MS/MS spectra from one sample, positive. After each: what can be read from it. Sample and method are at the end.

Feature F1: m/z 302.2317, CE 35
mz 71.085 intens 4 (C5H11+); mz 114.054 intens 6 (C5H8NO2+); mz 154.122 intens 5 (C9H16NO+); mz 168.137 intens 8 (C10H18NO+); mz 186.148 intens 8 (C10H20NO2+); mz 224.200 intens 7 (C14H26NO+); mz 242.210 intens 100 (C14H28NO2+); mz 302.231 intens 64 (C16H32NO4+ precursor)
ID: Likely formula C16H31NO4 ([M+H]+, ion C16H32NO4+). Estimated probability 0.99. Retention time: 189 s.

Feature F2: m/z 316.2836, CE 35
mz 69.069 intens 40 (C5H9+); mz 81.069 intens 19 (C6H9+); mz 83.085 intens 39 (C6H11+); mz 95.085 intens 16 (C7H11+); mz 97.101 intens 34 (C7H13+); mz 109.101 intens 14 (C8H13+); mz 111.116 intens 12 (C8H15+); mz 245.225 intens 18 (C18H29+); mz 263.236 intens 13 (C18H31O+); mz 316.284 intens 100 (C18H38NO3+ precursor)
ID: Ion formula C18H38NO3+; adduct and structure open. Estimated probability 1.00. Retention time: 191 s.

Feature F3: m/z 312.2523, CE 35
mz 59.902 intens 8; mz 86.096 intens 13 (C5H12N+); mz 95.085 intens 8 (C7H11+); mz 114.127 intens 22 (C7H16N+); mz 140.106 intens 16 (C8H14NO+); mz 158.117 intens 7 (C8H16NO2+); mz 168.138 intens 9 (C10H18NO+); mz 254.210 intens 15 (C15H28NO2+); mz 294.242 intens 13 (C18H32NO2+); mz 312.253 intens 100 (C18H34NO3+ precursor)
ID: Ion formula C18H34NO3+; adduct and structure open. Estimated probability 0.99. Retention time: 189 s.

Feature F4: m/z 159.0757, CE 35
mz 55.018 intens 84 (C3H3O+); mz 55.054 intens 36 (C4H7+); mz 56.049 intens 64 (C3H6N+); mz 70.065 intens 49 (C4H8N+); mz 98.060 intens 100 (C5H8NO+); mz 100.075 intens 33 (C5H10NO+)
ID: Ion formula C6H11N2O3+; adduct and structure open. Estimated probability 0.99. Retention time: 192 s.
Candidates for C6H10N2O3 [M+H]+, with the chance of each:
- (5-oxopyrrolidin-2-yl)methylcarbamic acid, O=C(O)NCC1CCC(=O)N1 (8%)
- 3-(2-oxo-1,3-oxazolidin-5-yl)propanamide, NC(=O)CCC1CNC(=O)O1 (5%)
- (6-oxopiperidin-3-yl)carbamic acid, O=C(O)NC1CCC(=O)NC1 (3%)
- none of these (84%)

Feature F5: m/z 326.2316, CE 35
mz 59.049 intens 31 (C3H7O+); mz 70.065 intens 29 (C4H8N+); mz 123.080 intens 82 (C8H11O+); mz 166.122 intens 42 (C10H16NO+); mz 184.132 intens 58 (C10H18NO2+); mz 186.221 intens 92 (C12H28N+); mz 202.143 intens 35 (C10H20NO3+); mz 224.163 intens 24 (C13H22NO2+); mz 308.221 intens 46 (C18H30NO3+); mz 326.231 intens 100 (C18H32NO4+ precursor)
ID: Ion formula C18H32NO4+; adduct and structure open. Estimated probability 0.93. Retention time: 191 s.
Candidates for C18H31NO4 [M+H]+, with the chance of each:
- O=C1CCCC=C1CCCCCCCC1NC(CO)C(O)C1O (16%)
- Bisoprolol, CC(C)NCC(O)COc1ccc(COCCOC(C)C)cc1 (7%)
- none of these (77%)

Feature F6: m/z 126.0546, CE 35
mz 53.038 intens 10 (C4H5+); mz 56.049 intens 6 (C3H6N+); mz 70.065 intens 3 (C4H8N+); mz 71.012 intens 7 (C3H3O2+); mz 80.049 intens 5 (C5H6N+); mz 81.033 intens 6 (C5H5O+); mz 98.060 intens 3 (C5H8NO+); mz 108.044 intens 9 (C6H6NO+); mz 109.028 intens 3 (C6H5O2+); mz 126.054 intens 100 (C6H8NO2+ precursor)
ID: Ion formula C6H8NO2+; adduct and structure open. Estimated probability 1.00. Retention time: 190 s.

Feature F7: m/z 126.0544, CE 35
mz 53.038 intens 6 (C4H5+); mz 56.049 intens 5 (C3H6N+); mz 70.065 intens 4 (C4H8N+); mz 71.012 intens 5 (C3H3O2+); mz 80.049 intens 5 (C5H6N+); mz 81.033 intens 5 (C5H5O+); mz 84.080 intens 3; mz 96.044 intens 5 (C5H6NO+); mz 108.044 intens 5 (C6H6NO+); mz 126.054 intens 100 (C6H8NO2+ precursor)
ID: Ion formula C6H8NO2+; adduct and structure open. Estimated probability 1.00. Retention time: 193 s.

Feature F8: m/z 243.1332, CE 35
mz 70.065 intens 16 (C4H8N+); mz 84.044 intens 95 (C4H6NO+); mz 86.096 intens 100 (C5H12N+); mz 98.077 intens 4; mz 116.070 intens 16 (C5H10NO2+); mz 129.065 intens 5 (C5H9N2O2+); mz 132.101 intens 44 (C6H14NO2+); mz 141.066 intens 4 (C6H9N2O2+); mz 197.128 intens 26 (C10H17N2O2+); mz 243.134 intens 7 (C11H19N2O4+ precursor)
ID: Ion formula C11H19N2O4+; adduct and structure open. Class: Carboxylic acids and derivatives. Estimated probability 1.00. Retention time: 190 s.

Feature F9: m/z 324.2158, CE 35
mz 115.075 intens 5 (C6H11O2+); mz 195.121 intens 8; mz 204.137 intens 7 (C13H18NO+); mz 246.184 intens 18 (C16H24NO+); mz 288.195 intens 37 (C18H26NO2+); mz 289.198 intens 20; mz 306.206 intens 71 (C18H28NO3+); mz 307.209 intens 63; mz 312.769 intens 5; mz 324.216 intens 100 (C18H30NO4+ precursor)
ID: Likely formula C18H29NO4 ([M+H]+, ion C18H30NO4+). Estimated probability 0.93. Retention time: 194 s.
Candidates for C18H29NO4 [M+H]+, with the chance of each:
- Cc1nc(CCCCCCC(O)CCCCC(=O)O)ccc1O (in silico) (15%)
- none of these (85%)

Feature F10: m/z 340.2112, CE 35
mz 92.112 intens 5; mz 116.009 intens 5; mz 123.067 intens 6 (C7H9NO+•); mz 138.091 intens 8 (C8H12NO+); mz 150.091 intens 12 (C9H12NO+); mz 258.184 intens 5 (C17H24NO+); mz 286.179 intens 6 (C18H24NO2+); mz 304.190 intens 54 (C18H26NO3+); mz 322.200 intens 44 (C18H28NO4+); mz 340.211 intens 100 (C18H30NO5+ precursor)
ID: Likely formula C18H29NO5 ([M+H]+, ion C18H30NO5+). Estimated probability 0.92. Retention time: 191 s.

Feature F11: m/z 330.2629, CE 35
mz 67.054 intens 3 (C5H7+); mz 86.096 intens 4 (C5H12N+); mz 95.085 intens 5 (C7H11+); mz 97.101 intens 3 (C7H13+); mz 144.138 intens 4 (C8H18NO+); mz 268.226 intens 5 (C16H30NO2+); mz 276.231 intens 4 (C18H30NO+); mz 294.242 intens 35 (C18H32NO2+); mz 312.252 intens 25 (C18H34NO3+); mz 330.263 intens 100 (C18H36NO4+ precursor)
ID: Likely formula C18H35NO4 ([M+H]+, ion C18H36NO4+). Estimated probability 0.81. Retention time: 193 s.

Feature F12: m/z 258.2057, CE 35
mz 69.069 intens 19 (C5H9+); mz 72.080 intens 100 (C4H10N+); mz 95.085 intens 10 (C7H11+); mz 97.101 intens 10 (C7H13+); mz 128.143 intens 100 (C8H18N+); mz 140.106 intens 22 (C8H14NO+); mz 142.158 intens 13 (C9H20N+); mz 158.117 intens 48 (C8H16NO2+); mz 172.132 intens 9 (C9H18NO2+); mz 258.206 intens 11 (C14H28NO3+ precursor)
ID: Best ion formula, uncertain: C14H28NO3+. Estimated probability 0.83. Retention time: 192 s.

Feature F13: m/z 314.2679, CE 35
mz 67.054 intens 35 (C5H7+); mz 70.065 intens 31 (C4H8N+); mz 81.070 intens 66 (C6H9+); mz 95.085 intens 48 (C7H11+); mz 98.060 intens 100 (C5H8NO+); mz 103.038 intens 37 (C4H7O3+); mz 211.143 intens 57; mz 279.231 intens 47 (C18H31O2+); mz 296.258 intens 91 (C18H34NO2+); mz 314.268 intens 45 (C18H36NO3+ precursor)
ID: Ion formula C18H36NO3+; adduct and structure open. Estimated probability 0.99. Retention time: 194 s.

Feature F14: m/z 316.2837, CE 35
mz 69.069 intens 33 (C5H9+); mz 81.069 intens 16 (C6H9+); mz 83.085 intens 24 (C6H11+); mz 93.069 intens 11 (C7H9+); mz 95.085 intens 16 (C7H11+); mz 97.101 intens 24 (C7H13+); mz 111.116 intens 10 (C8H15+); mz 245.225 intens 14 (C18H29+); mz 263.236 intens 16 (C18H31O+); mz 316.283 intens 100 (C18H38NO3+ precursor)
ID: Ion formula C18H38NO3+; adduct and structure open. Estimated probability 1.00. Retention time: 194 s.

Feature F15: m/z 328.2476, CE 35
mz 86.096 intens 25 (C5H12N+); mz 95.085 intens 21 (C7H11+); mz 158.117 intens 27 (C8H16NO2+); mz 225.147 intens 18 (C13H21O3+); mz 252.195 intens 60 (C15H26NO2+); mz 268.226 intens 21 (C16H30NO2+); mz 270.205 intens 100 (C15H28NO3+); mz 292.226 intens 18 (C18H30NO2+); mz 310.236 intens 38 (C18H32NO3+); mz 328.247 intens 89 (C18H34NO4+ precursor)
ID: Ion formula C18H34NO4+; adduct and structure open. Estimated probability 0.99. Retention time: 187 s.

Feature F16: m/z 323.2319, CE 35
mz 122.096 intens 6 (C8H12N+); mz 194.117 intens 10 (C11H16NO2+); mz 206.117 intens 6 (C12H16NO2+); mz 288.195 intens 21 (C18H26NO2+); mz 305.222 intens 6 (C18H29N2O2+); mz 306.205 intens 100 (C18H28NO3+); mz 323.232 intens 13 (C18H31N2O3+ precursor)
ID: Ion formula C18H31N2O3+; adduct and structure open. Estimated probability 0.99. Retention time: 194 s.

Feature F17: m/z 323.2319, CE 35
mz 204.137 intens 7 (C13H18NO+); mz 260.200 intens 5 (C17H26NO+); mz 288.195 intens 43 (C18H26NO2+); mz 306.205 intens 100 (C18H28NO3+)
ID: Ion formula C18H31N2O3+; adduct and structure open. Estimated probability 0.99. Retention time: 188 s.

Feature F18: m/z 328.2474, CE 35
mz 86.096 intens 25 (C5H12N+); mz 95.085 intens 23 (C7H11+); mz 153.127 intens 22 (C10H17O+); mz 158.117 intens 24 (C8H16NO2+); mz 225.148 intens 20 (C13H21O3+); mz 252.195 intens 55 (C15H26NO2+); mz 268.226 intens 22 (C16H30NO2+); mz 270.205 intens 100 (C15H28NO3+); mz 310.237 intens 51 (C18H32NO3+); mz 328.247 intens 90 (C18H34NO4+ precursor)
ID: Ion formula C18H34NO4+; adduct and structure open. Estimated probability 0.99. Retention time: 190 s.

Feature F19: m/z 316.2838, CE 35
mz 69.069 intens 36 (C5H9+); mz 81.069 intens 26 (C6H9+); mz 83.085 intens 35 (C6H11+); mz 95.085 intens 26 (C7H11+); mz 97.101 intens 29 (C7H13+); mz 109.100 intens 13 (C8H13+); mz 111.116 intens 15 (C8H15+); mz 119.085 intens 13 (C9H11+); mz 298.273 intens 26 (C18H36NO2+); mz 316.284 intens 100 (C18H38NO3+ precursor)
ID: Ion formula C18H38NO3+; adduct and structure open. Estimated probability 1.00. Retention time: 188 s.

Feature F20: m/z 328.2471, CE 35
mz 86.096 intens 21 (C5H12N+); mz 95.085 intens 24 (C7H11+); mz 142.122 intens 15 (C8H16NO+); mz 153.127 intens 17 (C10H17O+); mz 158.117 intens 25 (C8H16NO2+); mz 252.195 intens 46 (C15H26NO2+); mz 268.227 intens 17 (C16H30NO2+); mz 270.205 intens 100 (C15H28NO3+); mz 310.237 intens 36 (C18H32NO3+); mz 328.247 intens 85 (C18H34NO4+ precursor)
ID: Ion formula C18H34NO4+; adduct and structure open. Estimated probability 0.99. Retention time: 193 s.

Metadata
Organism or sample type: Homo sapiens
MS platform: Obitrap ID-X Tribrid
Decomposition stage: Skeletonised
Material: tibial bone
Method: HILIC, positive ESI, metabolomics
Time: 872 days post-mortem
Clinical group: deceased body donor
Dataset: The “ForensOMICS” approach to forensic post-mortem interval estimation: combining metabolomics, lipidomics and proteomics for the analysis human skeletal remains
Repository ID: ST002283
